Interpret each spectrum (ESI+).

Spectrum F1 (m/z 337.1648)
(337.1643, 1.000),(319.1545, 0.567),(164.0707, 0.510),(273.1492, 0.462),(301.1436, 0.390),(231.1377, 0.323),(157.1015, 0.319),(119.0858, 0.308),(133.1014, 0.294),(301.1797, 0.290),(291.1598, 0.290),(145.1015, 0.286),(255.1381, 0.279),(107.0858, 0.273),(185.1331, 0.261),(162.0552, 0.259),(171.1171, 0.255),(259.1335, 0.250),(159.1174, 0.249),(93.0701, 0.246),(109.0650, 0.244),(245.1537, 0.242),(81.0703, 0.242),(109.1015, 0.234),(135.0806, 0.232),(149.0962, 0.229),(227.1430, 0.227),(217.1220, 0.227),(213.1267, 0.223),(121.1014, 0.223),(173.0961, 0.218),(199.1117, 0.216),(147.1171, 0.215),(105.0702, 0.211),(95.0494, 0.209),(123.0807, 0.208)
Likely formula C18H24O6 ([M+H]+, ion C18H25O6+). Elutes at 365 s.

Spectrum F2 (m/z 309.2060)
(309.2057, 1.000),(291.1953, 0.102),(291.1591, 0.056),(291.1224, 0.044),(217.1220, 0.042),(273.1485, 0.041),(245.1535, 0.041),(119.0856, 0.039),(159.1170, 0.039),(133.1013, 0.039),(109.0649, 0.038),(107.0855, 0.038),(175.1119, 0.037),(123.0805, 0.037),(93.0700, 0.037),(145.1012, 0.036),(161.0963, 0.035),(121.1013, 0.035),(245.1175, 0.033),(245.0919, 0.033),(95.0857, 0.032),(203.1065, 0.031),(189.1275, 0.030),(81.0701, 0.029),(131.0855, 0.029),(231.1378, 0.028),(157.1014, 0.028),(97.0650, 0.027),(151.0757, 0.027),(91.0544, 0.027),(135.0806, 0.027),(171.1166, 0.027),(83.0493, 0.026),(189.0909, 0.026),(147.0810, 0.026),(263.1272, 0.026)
The ion is C18H29O4+. Another ion of the same compound would help confirm this. Elutes at 374 s.

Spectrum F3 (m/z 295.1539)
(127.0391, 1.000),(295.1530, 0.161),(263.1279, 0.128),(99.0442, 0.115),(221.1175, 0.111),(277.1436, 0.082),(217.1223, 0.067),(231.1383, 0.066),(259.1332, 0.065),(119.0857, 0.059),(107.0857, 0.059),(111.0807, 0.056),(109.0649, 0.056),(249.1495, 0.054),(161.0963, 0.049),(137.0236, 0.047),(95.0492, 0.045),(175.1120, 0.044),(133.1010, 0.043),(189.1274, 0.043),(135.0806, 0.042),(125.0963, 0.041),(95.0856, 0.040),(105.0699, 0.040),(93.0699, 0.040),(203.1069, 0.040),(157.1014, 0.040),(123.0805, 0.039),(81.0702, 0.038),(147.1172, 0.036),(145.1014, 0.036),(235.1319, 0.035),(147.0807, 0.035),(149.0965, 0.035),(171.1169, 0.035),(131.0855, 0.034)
Likely formula C16H22O5 ([M+H]+, ion C16H23O5+). Elutes at 378 s.

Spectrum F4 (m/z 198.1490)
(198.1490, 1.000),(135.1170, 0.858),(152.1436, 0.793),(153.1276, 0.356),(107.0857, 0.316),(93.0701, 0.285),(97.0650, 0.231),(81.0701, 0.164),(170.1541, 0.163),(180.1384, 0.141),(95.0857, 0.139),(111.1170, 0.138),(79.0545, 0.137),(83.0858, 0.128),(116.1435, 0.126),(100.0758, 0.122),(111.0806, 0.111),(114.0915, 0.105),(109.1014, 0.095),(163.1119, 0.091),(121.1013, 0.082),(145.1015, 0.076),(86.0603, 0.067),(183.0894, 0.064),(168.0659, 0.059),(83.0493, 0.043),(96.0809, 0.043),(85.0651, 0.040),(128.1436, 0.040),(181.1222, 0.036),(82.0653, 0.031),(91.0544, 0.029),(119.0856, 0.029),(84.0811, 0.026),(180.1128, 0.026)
The ion is C11H20NO2+. Elutes at 348 s.

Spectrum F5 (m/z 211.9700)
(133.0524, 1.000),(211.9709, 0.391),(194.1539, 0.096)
Unassigned. Elutes at 378 s.

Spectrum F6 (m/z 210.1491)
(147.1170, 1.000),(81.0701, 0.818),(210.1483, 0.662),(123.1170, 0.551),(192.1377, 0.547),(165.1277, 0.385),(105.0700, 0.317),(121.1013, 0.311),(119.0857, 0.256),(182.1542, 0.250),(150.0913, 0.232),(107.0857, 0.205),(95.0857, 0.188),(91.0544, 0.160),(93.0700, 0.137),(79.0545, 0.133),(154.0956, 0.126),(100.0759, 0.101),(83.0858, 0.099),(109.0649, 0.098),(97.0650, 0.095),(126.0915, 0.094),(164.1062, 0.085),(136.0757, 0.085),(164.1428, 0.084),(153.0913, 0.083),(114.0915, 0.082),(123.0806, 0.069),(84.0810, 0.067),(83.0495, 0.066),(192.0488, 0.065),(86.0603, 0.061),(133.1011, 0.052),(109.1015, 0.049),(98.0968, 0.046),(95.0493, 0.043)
The ion is C12H20NO2+. Elutes at 371 s.

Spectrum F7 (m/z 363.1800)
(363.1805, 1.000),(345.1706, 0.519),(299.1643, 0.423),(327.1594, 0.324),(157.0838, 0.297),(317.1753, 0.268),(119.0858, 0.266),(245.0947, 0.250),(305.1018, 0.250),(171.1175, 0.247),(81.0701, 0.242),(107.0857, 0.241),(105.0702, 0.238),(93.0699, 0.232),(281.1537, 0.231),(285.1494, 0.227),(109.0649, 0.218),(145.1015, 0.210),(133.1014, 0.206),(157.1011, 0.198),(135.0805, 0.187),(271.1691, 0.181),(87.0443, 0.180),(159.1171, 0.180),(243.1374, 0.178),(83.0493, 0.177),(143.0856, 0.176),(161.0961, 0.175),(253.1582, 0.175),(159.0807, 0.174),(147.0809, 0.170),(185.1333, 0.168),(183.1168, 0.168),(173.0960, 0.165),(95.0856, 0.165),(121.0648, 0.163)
Likely formula C20H26O6 ([M+H]+, ion C20H27O6+). Elutes at 376 s.

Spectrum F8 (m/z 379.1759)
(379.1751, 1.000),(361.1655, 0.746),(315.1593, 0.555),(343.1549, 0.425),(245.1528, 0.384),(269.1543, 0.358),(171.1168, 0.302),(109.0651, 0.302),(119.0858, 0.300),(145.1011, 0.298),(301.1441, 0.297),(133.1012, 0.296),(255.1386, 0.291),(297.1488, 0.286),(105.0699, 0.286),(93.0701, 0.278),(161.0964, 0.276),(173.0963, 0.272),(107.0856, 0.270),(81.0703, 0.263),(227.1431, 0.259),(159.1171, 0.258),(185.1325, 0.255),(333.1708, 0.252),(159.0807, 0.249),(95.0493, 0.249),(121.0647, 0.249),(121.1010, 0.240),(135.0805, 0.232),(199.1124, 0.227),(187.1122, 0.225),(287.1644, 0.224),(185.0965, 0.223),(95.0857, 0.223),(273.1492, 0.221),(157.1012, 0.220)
Likely formula C20H26O7 ([M+H]+, ion C20H27O7+). Elutes at 361 s.

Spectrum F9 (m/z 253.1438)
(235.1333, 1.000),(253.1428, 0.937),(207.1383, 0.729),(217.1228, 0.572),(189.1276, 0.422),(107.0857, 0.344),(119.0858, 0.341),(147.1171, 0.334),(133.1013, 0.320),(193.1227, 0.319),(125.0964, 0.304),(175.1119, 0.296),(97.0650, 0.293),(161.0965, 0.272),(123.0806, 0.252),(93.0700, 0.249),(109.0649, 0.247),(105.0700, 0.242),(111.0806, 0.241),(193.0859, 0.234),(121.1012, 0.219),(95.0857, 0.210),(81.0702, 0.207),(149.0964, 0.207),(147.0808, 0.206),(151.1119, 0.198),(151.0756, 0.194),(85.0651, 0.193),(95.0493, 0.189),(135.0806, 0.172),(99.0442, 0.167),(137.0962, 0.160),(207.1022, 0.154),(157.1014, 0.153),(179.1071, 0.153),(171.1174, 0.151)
Likely formula C14H20O4 ([M+H]+, ion C14H21O4+). Elutes at 363 s.

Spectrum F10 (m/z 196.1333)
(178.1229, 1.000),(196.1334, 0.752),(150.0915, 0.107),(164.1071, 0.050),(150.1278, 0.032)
The ion is C11H18NO2+. Elutes at 370 s.

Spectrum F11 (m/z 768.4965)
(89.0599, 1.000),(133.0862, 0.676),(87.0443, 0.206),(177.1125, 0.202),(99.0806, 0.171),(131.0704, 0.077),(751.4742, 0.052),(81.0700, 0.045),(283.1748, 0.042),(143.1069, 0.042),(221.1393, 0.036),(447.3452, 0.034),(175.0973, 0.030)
Likely formula C34H70O17 ([M+NH4]+, ion C34H74NO17+). Elutes at 348 s.
Structure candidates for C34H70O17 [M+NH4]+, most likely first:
0.07 CCC(CO)(COCCOCCOCCOCCOCCOCCOCCO)COCCOCCOCCOCCOCCOCCOCCO (in silico)
0.04 CCC(COCCOCCOCCOCCO)(COCCOCCOCCOCCOCCO)COCCOCCOCCOCCOCCO (in silico)
0.89 something else

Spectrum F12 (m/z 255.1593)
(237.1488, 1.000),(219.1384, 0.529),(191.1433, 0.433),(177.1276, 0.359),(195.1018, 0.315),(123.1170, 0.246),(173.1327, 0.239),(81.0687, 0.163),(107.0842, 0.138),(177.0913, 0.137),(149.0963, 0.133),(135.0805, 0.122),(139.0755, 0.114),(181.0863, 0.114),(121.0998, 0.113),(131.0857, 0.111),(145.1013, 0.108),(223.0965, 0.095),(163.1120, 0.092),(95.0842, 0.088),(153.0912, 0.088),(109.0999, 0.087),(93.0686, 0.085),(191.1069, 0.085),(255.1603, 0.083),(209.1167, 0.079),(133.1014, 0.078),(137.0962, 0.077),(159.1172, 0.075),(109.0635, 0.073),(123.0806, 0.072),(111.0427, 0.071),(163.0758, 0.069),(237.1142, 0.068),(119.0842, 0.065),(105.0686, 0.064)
Likely formula C14H22O4 ([M+H]+, ion C14H23O4+). Elutes at 356 s.

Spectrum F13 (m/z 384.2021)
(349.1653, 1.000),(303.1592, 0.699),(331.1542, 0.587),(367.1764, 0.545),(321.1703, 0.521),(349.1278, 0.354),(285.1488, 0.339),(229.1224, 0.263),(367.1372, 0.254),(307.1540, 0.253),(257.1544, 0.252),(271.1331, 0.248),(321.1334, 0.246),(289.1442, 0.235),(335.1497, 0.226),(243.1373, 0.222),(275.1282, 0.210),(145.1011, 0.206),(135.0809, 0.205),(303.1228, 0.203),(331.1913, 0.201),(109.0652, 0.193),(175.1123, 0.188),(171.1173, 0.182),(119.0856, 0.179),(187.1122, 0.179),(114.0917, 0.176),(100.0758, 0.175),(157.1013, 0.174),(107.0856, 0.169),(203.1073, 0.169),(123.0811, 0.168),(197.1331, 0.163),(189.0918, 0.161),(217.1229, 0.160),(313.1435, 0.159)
The ion is C19H30NO7+. Elutes at 366 s.

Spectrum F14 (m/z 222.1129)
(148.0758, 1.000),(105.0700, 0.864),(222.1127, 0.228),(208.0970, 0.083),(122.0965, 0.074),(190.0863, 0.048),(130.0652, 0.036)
Likely formula C12H15NO3 ([M+H]+, ion C12H16NO3+). Elutes at 353 s.
Structure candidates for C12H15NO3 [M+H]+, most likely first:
0.18 methyl 3-oxo-3-(2-phenylethylamino)propanoate, COC(=O)CC(=O)NCCc1ccccc1
0.04 O=C(O)CCC(=O)NCCc1ccccc1
0.78 something else

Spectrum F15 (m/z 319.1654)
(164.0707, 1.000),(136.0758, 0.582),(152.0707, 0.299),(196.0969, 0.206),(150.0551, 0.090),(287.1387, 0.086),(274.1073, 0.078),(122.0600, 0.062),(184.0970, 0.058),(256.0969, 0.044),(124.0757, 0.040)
Likely formula C17H22N2O4 ([M+H]+, ion C17H23N2O4+). Elutes at 352 s.

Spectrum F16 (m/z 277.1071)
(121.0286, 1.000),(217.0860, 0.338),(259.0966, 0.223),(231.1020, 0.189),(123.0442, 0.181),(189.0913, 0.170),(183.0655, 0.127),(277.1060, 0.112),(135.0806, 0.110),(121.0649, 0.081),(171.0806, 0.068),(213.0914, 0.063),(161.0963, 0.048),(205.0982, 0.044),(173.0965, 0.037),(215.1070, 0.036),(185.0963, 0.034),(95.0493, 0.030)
Likely formula C15H16O5 ([M+H]+, ion C15H17O5+). Elutes at 347 s.

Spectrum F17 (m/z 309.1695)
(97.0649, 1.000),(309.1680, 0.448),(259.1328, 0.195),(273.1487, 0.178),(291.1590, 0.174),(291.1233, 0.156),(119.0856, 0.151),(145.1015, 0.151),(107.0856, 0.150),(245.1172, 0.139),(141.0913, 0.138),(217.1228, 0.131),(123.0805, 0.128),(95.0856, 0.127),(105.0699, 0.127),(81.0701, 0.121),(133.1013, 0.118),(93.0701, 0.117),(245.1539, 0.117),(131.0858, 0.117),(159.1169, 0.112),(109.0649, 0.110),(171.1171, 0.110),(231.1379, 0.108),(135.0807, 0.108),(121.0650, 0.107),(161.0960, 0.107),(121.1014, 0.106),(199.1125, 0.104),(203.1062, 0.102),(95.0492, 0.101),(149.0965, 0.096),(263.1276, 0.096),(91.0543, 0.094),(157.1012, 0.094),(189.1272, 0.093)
The ion is C17H25O5+. Elutes at 356 s.

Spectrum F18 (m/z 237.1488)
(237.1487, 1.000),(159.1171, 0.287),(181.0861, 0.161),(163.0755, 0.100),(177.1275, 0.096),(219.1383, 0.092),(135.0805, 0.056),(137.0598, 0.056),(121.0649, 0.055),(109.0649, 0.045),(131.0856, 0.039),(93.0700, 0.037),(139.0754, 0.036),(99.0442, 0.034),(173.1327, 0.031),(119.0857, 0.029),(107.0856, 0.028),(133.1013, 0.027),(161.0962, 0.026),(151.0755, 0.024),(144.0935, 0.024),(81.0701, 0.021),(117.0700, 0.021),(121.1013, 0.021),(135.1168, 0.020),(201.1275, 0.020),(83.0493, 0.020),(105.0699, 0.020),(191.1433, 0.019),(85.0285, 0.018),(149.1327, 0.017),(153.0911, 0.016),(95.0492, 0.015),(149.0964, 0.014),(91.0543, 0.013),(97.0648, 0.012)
Likely formula C14H20O3 ([M+H]+, ion C14H21O3+). Elutes at 367 s.

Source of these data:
Source given for the study: environmental samples
MS platform: Q Exactive
Material: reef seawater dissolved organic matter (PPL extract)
Setting: coral reef, Moorea
Extract: solid-phase extraction (PPL)
Project: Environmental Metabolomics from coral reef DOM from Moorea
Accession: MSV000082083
